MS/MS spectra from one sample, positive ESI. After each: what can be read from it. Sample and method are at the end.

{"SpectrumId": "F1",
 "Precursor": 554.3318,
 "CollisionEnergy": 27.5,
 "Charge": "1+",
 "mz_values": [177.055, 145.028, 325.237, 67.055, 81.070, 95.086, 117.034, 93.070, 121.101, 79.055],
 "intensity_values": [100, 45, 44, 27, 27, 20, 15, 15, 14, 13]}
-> C29H48NO9+; most likely C29H44O9 as [M+NH4]+. No structure assigned. Confidence 0.99.
Assigned peaks: 67.055 C5H7+ | 79.055 C6H7+ | 81.070 C6H9+ | 93.070 C7H9+ | 95.086 C7H11+ | 117.034 C8H5O+ | 121.101 C9H13+ | 145.028 C9H5O2+ | 177.055 C10H9O3+ | 325.237 C19H33O4+

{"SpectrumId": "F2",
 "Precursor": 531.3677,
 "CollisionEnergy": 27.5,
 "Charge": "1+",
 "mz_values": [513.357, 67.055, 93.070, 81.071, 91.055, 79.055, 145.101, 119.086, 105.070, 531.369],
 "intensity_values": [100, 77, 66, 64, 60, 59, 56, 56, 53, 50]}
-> Composition C32H51O6+; not identified further. Confidence 0.96.
Assigned peaks: 67.055 C5H7+ | 79.055 C6H7+ | 81.071 C6H9+ | 91.055 C7H7+ | 93.070 C7H9+ | 105.070 C8H9+ | 119.086 C9H11+ | 145.101 C11H13+ | 513.357 C32H49O5+ | 531.369 C32H51O6+ precursor

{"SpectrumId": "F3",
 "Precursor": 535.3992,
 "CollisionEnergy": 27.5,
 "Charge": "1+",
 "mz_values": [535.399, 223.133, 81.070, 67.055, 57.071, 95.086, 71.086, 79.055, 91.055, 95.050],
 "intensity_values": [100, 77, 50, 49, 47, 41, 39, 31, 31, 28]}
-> Composition C32H55O6+; not identified further. Confidence 0.92.
Assigned peaks: 57.071 C4H9+ | 67.055 C5H7+ | 71.086 C5H11+ | 79.055 C6H7+ | 81.070 C6H9+ | 91.055 C7H7+ | 95.050 C6H7O+ | 95.086 C7H11+ | 223.133 C13H19O3+ | 535.399 C32H55O6+ precursor

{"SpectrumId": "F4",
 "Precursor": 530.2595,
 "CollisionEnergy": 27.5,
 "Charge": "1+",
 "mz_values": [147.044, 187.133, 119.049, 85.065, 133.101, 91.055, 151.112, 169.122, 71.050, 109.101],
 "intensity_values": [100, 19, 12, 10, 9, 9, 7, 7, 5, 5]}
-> C25H40NO11+; most likely C25H36O11 as [M+NH4]+. No structure assigned. Confidence 0.98.
Assigned peaks: 71.050 C4H7O+ | 85.065 C5H9O+ | 91.055 C7H7+ | 109.101 C8H13+ | 119.049 C8H7O+ | 133.101 C10H13+ | 147.044 C9H7O2+ | 151.112 C10H15O+ | 169.122 C10H17O2+ | 187.133 C10H19O3+

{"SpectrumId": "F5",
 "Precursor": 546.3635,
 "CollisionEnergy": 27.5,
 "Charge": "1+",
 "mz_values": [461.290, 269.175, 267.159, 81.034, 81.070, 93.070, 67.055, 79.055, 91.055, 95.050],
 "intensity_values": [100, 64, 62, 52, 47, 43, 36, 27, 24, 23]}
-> C28H52NO9+; most likely C28H48O9 as [M+NH4]+. No structure assigned. Confidence 0.99.
Assigned peaks: 67.055 C5H7+ | 79.055 C6H7+ | 81.034 C5H5O+ | 81.070 C6H9+ | 91.055 C7H7+ | 93.070 C7H9+ | 95.050 C6H7O+ | 267.159 C15H23O4+ | 269.175 C15H25O4+ | 461.290 C27H41O6+

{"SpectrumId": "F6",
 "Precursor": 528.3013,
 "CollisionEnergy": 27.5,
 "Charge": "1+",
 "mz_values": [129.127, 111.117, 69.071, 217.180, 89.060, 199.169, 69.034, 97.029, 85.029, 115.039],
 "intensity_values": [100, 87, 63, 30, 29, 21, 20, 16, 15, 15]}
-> C23H46NO12+; most likely C23H42O12 as [M+NH4]+. No structure assigned. Confidence 0.95.
Assigned peaks: 69.034 C4H5O+ | 69.071 C5H9+ | 85.029 C4H5O2+ | 89.060 C4H9O2+ | 97.029 C5H5O2+ | 111.117 C8H15+ | 115.039 C5H7O3+ | 129.127 C8H17O+ | 199.169 C12H23O2+ | 217.180 C12H25O3+

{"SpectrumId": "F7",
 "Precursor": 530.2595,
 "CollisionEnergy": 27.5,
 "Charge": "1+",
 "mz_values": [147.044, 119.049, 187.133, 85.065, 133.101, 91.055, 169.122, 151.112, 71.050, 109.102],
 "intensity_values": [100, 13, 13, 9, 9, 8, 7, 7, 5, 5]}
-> C25H40NO11+; most likely C25H36O11 as [M+NH4]+. No structure assigned. Confidence 0.98.
Assigned peaks: 71.050 C4H7O+ | 85.065 C5H9O+ | 91.055 C7H7+ | 109.102 C8H13+ | 119.049 C8H7O+ | 133.101 C10H13+ | 147.044 C9H7O2+ | 151.112 C10H15O+ | 169.122 C10H17O2+ | 187.133 C10H19O3+

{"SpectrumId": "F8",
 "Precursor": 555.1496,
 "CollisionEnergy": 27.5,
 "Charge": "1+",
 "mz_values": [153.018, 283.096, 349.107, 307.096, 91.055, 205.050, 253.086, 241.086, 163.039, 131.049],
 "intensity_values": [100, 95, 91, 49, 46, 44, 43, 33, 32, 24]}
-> C28H27O12+; most likely C28H26O12 as [M+H]+. No structure assigned. Confidence 0.90.
Assigned peaks: 91.055 C7H7+ | 131.049 C9H7O+ | 153.018 C7H5O4+ | 163.039 C9H7O3+ | 205.050 C11H9O4+ | 241.086 C15H13O3+ | 253.086 C16H13O3+ | 283.096 C17H15O4+ | 307.096 C19H15O4+ | 349.107 C21H17O5+
Possible structures for C28H26O12 [M+H]+ (probability): O=C(OCC1OC(c2c(O)ccc3c2OC(c2ccccc2)CC3=O)C(O)C(O)C1O)c1cc(O)c(O)c(O)c1 (in silico): 0.14 | other: 0.86

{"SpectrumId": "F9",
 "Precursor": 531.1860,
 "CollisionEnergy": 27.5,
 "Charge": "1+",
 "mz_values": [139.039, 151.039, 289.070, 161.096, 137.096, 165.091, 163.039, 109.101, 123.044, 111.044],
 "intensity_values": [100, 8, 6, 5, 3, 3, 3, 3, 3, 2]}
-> Best ion formula, uncertain: C27H31O11+. Confidence 0.71.
Assigned peaks: 139.039 C7H7O3+ | 151.039 C8H7O3+ | 161.096 C11H13O+ | 289.070 C15H13O6+

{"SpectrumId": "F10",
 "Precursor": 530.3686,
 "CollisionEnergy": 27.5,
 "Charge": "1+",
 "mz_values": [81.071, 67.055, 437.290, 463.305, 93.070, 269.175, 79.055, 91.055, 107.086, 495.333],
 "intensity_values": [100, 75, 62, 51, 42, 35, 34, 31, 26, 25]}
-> C28H52NO8+; most likely C28H48O8 as [M+NH4]+. No structure assigned. Confidence 0.99.
Assigned peaks: 67.055 C5H7+ | 79.055 C6H7+ | 81.071 C6H9+ | 91.055 C7H7+ | 93.070 C7H9+ | 107.086 C8H11+ | 269.175 C15H25O4+ | 437.290 C25H41O6+ | 463.305 C27H43O6+ | 495.333 C28H47O7+

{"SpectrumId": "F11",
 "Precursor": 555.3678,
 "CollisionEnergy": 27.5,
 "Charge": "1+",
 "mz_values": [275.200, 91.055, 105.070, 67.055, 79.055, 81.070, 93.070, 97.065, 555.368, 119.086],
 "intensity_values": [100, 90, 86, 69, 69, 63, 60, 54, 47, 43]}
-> Composition C34H51O6+; not identified further. Confidence 0.98.
Assigned peaks: 67.055 C5H7+ | 79.055 C6H7+ | 81.070 C6H9+ | 91.055 C7H7+ | 93.070 C7H9+ | 97.065 C6H9O+ | 105.070 C8H9+ | 119.086 C9H11+ | 275.200 C18H27O2+ | 555.368 C34H51O6+ precursor

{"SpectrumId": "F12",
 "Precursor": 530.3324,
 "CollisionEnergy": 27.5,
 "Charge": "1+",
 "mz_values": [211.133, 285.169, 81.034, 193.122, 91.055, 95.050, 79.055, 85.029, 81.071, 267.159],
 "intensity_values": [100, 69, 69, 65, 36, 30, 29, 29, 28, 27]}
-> C27H48NO9+; most likely C27H44O9 as [M+NH4]+. No structure assigned. Confidence 0.97.
Assigned peaks: 79.055 C6H7+ | 81.034 C5H5O+ | 81.071 C6H9+ | 85.029 C4H5O2+ | 91.055 C7H7+ | 95.050 C6H7O+ | 193.122 C12H17O2+ | 211.133 C12H19O3+ | 267.159 C15H23O4+ | 285.169 C15H25O5+

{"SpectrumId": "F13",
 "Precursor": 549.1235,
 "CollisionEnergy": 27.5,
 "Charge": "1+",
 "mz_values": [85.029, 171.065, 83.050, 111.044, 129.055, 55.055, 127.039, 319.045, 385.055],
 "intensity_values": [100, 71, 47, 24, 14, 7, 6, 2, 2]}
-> Composition C25H25O14+; not identified further. Confidence 0.99.
Assigned peaks: 55.055 C4H7+ | 83.050 C5H7O+ | 85.029 C4H5O2+ | 111.044 C6H7O2+ | 127.039 C6H7O3+ | 129.055 C6H9O3+ | 171.065 C8H11O4+

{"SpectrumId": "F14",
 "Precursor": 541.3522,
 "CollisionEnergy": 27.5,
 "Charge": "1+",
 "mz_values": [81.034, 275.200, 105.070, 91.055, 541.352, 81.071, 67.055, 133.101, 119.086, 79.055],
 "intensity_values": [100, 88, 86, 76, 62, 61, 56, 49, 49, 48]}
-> Composition C33H49O6+; not identified further. Confidence 0.97.
Assigned peaks: 67.055 C5H7+ | 79.055 C6H7+ | 81.034 C5H5O+ | 81.071 C6H9+ | 91.055 C7H7+ | 105.070 C8H9+ | 119.086 C9H11+ | 133.101 C10H13+ | 275.200 C18H27O2+ | 541.352 C33H49O6+ precursor

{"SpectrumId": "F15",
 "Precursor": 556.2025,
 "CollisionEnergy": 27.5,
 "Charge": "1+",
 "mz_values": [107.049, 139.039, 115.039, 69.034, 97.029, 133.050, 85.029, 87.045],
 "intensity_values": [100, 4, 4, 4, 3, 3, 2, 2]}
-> C25H34NO13+; most likely C25H30O13 as [M+NH4]+. No structure assigned. Confidence 0.99.
Assigned peaks: 107.049 C7H7O+ | 115.039 C5H7O3+ | 139.039 C7H7O3+

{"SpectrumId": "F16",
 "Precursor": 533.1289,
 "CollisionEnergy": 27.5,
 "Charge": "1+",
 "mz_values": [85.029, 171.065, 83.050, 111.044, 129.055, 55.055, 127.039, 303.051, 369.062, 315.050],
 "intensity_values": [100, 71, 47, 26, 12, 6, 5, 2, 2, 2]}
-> Composition C25H25O13+; not identified further. Class: Flavonoids. Confidence 1.00.
Assigned peaks: 55.055 C4H7+ | 83.050 C5H7O+ | 85.029 C4H5O2+ | 111.044 C6H7O2+ | 127.039 C6H7O3+ | 129.055 C6H9O3+ | 171.065 C8H11O4+

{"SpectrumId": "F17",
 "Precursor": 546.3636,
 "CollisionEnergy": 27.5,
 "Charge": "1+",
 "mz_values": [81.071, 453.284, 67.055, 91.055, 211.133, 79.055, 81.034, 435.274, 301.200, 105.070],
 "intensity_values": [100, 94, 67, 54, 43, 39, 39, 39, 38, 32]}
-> C28H52NO9+; most likely C28H48O9 as [M+NH4]+. No structure assigned. Confidence 0.97.
Assigned peaks: 67.055 C5H7+ | 79.055 C6H7+ | 81.034 C5H5O+ | 81.071 C6H9+ | 91.055 C7H7+ | 105.070 C8H9+ | 211.133 C12H19O3+ | 435.274 C25H39O6+ | 453.284 C25H41O7+

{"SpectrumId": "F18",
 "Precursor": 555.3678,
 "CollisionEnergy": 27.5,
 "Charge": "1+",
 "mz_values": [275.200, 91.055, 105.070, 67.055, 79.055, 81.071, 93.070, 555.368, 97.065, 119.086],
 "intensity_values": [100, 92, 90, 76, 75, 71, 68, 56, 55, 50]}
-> Composition C34H51O6+; not identified further. Confidence 0.98.
Assigned peaks: 67.055 C5H7+ | 79.055 C6H7+ | 81.071 C6H9+ | 91.055 C7H7+ | 93.070 C7H9+ | 97.065 C6H9O+ | 105.070 C8H9+ | 119.086 C9H11+ | 275.200 C18H27O2+ | 555.368 C34H51O6+ precursor

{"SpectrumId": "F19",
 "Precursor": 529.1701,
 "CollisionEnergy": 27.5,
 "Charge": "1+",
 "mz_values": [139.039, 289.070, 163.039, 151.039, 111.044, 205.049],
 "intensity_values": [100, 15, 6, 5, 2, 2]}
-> Precursor ion composition C27H29O11+; no structure assigned.
Assigned peaks: 139.039 C7H7O3+ | 151.039 C8H7O3+ | 163.039 C9H7O3+ | 289.070 C15H13O6+

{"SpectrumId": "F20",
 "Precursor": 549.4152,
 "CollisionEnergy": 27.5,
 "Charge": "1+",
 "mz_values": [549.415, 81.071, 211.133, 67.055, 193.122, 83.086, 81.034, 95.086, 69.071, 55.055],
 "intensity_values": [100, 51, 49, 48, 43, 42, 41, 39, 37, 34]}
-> Composition C33H57O6+; not identified further. Confidence 0.98.
Assigned peaks: 55.055 C4H7+ | 67.055 C5H7+ | 69.071 C5H9+ | 81.034 C5H5O+ | 81.071 C6H9+ | 83.086 C6H11+ | 95.086 C7H11+ | 193.122 C12H17O2+ | 211.133 C12H19O3+ | 549.415 C33H57O6+ precursor

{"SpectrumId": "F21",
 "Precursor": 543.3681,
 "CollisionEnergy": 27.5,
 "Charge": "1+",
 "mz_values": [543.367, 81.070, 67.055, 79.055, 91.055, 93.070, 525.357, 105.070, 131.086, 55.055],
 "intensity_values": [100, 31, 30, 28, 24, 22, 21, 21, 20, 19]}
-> Composition C33H51O6+; not identified further. Confidence 0.98.
Assigned peaks: 55.055 C4H7+ | 67.055 C5H7+ | 79.055 C6H7+ | 81.070 C6H9+ | 91.055 C7H7+ | 93.070 C7H9+ | 105.070 C8H9+ | 131.086 C10H11+ | 525.357 C33H49O5+ | 543.367 C33H51O6+ precursor

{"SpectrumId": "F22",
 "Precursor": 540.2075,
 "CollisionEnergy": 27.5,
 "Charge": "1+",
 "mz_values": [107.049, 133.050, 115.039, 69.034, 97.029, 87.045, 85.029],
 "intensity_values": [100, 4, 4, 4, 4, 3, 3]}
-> C25H34NO12+; most likely C25H30O12 as [M+NH4]+. No structure assigned. Confidence 0.99.
Assigned peaks: 107.049 C7H7O+ | 115.039 C5H7O3+ | 133.050 C5H9O4+
Possible structures for C25H30O12 [M+NH4]+ (probability): O=C(OCc1ccccc1OC1OC(COC2OCC(O)(CO)C2O)C(O)C(O)C1O)c1ccccc1 (in silico): 0.12 | other: 0.88

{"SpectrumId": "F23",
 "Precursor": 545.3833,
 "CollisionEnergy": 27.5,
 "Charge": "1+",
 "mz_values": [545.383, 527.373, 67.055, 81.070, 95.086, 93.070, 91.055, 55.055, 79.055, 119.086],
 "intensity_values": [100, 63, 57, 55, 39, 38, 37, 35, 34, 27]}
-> Composition C33H53O6+; not identified further. Confidence 0.94.
Assigned peaks: 55.055 C4H7+ | 67.055 C5H7+ | 79.055 C6H7+ | 81.070 C6H9+ | 91.055 C7H7+ | 93.070 C7H9+ | 95.086 C7H11+ | 119.086 C9H11+ | 527.373 C33H51O5+ | 545.383 C33H53O6+ precursor

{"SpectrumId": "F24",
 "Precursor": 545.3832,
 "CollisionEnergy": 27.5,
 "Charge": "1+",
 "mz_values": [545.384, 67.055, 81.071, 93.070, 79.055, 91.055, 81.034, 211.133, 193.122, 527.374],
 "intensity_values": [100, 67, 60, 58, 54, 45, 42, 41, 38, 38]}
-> Composition C33H53O6+; not identified further. Confidence 0.94.
Assigned peaks: 67.055 C5H7+ | 79.055 C6H7+ | 81.034 C5H5O+ | 81.071 C6H9+ | 91.055 C7H7+ | 93.070 C7H9+ | 193.122 C12H17O2+ | 211.133 C12H19O3+ | 527.374 C33H51O5+ | 545.384 C33H53O6+ precursor

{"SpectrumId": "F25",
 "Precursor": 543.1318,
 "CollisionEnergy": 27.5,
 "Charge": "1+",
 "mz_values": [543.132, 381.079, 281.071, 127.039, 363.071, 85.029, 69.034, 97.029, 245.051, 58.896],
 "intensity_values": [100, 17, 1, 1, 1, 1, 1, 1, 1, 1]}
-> C21H28NaO15+; most likely C21H28O15 as [M+Na]+. No structure assigned. Confidence 0.92.
Assigned peaks: 69.034 C4H5O+ | 85.029 C4H5O2+ | 97.029 C5H5O2+ | 127.039 C6H7O3+ | 245.051 C6H13O10+ | 381.079 C15H18NaO10+ | 543.132 C21H28NaO15+ precursor

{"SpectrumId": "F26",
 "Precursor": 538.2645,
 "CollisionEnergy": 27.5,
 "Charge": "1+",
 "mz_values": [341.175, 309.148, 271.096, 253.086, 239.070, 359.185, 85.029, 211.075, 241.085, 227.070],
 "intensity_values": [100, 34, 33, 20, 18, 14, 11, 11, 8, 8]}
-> Level 3: C27H36O10 | [M+NH4]+ | Myricanol-15-glucoside or isomer | c1cc(O)c2cc1CCC(O)CCCCc1cc-2c(OC)c(OC)c1OC1OC(CO)C(O)C(O)C1O.
Assigned peaks: 85.029 C4H5O2+ | 211.075 C14H11O2+ | 227.070 C14H11O3+ | 239.070 C15H11O3+ | 253.086 C16H13O3+ | 271.096 C16H15O4+ | 341.175 C21H25O4+ | 359.185 C21H27O5+

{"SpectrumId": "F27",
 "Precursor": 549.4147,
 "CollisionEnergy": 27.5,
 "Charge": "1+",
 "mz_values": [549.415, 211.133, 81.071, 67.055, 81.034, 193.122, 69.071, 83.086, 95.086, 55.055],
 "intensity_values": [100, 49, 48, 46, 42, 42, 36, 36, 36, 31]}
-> Composition C33H57O6+; not identified further. Class: Glycerolipids. Confidence 0.98.
Assigned peaks: 55.055 C4H7+ | 67.055 C5H7+ | 69.071 C5H9+ | 81.034 C5H5O+ | 81.071 C6H9+ | 83.086 C6H11+ | 95.086 C7H11+ | 193.122 C12H17O2+ | 211.133 C12H19O3+ | 549.415 C33H57O6+ precursor

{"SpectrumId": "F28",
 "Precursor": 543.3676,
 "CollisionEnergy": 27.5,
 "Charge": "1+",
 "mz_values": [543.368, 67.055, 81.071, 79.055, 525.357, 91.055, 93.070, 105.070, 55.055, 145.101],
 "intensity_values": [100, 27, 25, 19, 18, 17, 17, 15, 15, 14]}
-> Composition C33H51O6+; not identified further. Confidence 0.98.
Assigned peaks: 55.055 C4H7+ | 67.055 C5H7+ | 79.055 C6H7+ | 81.071 C6H9+ | 91.055 C7H7+ | 93.070 C7H9+ | 105.070 C8H9+ | 145.101 C11H13+ | 525.357 C33H49O5+ | 543.368 C33H51O6+ precursor

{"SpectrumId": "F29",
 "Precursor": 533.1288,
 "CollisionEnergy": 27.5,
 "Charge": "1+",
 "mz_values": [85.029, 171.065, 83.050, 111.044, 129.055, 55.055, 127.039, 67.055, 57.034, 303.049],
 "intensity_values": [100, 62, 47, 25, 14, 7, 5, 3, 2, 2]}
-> Composition C25H25O13+; not identified further. Class: Flavonoids. Confidence 1.00.
Assigned peaks: 55.055 C4H7+ | 83.050 C5H7O+ | 85.029 C4H5O2+ | 111.044 C6H7O2+ | 127.039 C6H7O3+ | 129.055 C6H9O3+ | 171.065 C8H11O4+

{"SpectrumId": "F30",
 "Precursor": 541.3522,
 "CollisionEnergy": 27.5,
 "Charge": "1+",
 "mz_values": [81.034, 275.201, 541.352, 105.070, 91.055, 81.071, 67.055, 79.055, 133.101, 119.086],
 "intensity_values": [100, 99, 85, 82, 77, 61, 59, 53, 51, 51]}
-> Composition C33H49O6+; not identified further. Confidence 0.97.
Assigned peaks: 67.055 C5H7+ | 79.055 C6H7+ | 81.034 C5H5O+ | 81.071 C6H9+ | 91.055 C7H7+ | 105.070 C8H9+ | 119.086 C9H11+ | 133.101 C10H13+ | 275.201 C18H27O2+ | 541.352 C33H49O6+ precursor

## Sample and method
Organism listed for the study: Morella rubra
Mass spectrometer: Q Exactive
Project: Reference metabolome of Morella rubra, several tissues, redundant spectra removed
